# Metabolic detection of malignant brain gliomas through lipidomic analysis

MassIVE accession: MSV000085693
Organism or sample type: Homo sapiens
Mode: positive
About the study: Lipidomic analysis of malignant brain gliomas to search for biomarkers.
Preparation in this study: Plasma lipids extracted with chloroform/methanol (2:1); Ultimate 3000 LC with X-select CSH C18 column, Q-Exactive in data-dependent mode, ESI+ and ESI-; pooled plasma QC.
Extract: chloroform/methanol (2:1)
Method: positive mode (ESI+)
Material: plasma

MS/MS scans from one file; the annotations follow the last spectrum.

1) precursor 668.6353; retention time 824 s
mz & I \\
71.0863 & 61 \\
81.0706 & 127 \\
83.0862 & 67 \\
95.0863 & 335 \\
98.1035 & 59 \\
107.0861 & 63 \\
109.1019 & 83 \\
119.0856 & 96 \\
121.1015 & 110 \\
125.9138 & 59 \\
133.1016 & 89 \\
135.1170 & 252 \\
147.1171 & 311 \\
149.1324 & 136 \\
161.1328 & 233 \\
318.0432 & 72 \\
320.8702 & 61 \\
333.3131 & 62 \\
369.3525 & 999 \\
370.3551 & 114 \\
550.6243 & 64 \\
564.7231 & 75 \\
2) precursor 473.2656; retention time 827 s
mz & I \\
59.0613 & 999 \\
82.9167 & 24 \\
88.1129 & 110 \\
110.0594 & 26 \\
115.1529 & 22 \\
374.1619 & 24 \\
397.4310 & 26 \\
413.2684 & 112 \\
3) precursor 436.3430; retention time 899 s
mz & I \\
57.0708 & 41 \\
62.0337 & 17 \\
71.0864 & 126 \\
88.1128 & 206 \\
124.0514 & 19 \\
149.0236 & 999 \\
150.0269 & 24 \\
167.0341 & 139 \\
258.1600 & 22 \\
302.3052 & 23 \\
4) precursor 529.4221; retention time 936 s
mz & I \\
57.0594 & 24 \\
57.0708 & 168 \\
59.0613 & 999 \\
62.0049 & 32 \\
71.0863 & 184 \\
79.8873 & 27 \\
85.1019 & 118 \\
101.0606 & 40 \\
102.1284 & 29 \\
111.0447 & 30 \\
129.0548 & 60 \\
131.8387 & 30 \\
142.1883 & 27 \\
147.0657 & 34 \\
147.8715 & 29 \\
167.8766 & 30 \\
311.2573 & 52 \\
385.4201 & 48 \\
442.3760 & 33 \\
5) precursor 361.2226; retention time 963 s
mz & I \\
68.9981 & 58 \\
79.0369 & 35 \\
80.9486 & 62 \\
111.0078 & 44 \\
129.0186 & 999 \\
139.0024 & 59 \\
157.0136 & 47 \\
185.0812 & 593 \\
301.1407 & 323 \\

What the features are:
1 (668.6353): Fragments are those of a cholesteryl ester. Mass fits CE 18:1, C45H78O2, as [M+NH4]+. The chain is known only by its carbons and double bonds.
2 (473.2656): Unknown.
3 (436.3430): The ion is C26H46NO4+. Class: Benzene and substituted derivatives. Confidence 1.00.
4 (529.4221): The ion is C29H57N2O6+. This ion alone may not settle the call.
5 (361.2226): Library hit: Tributyl citrate; C18H32O7; [M+H]+; CCCCOC(=O)CC(O)(CC(=O)OCCCC)C(=O)OCCCC.
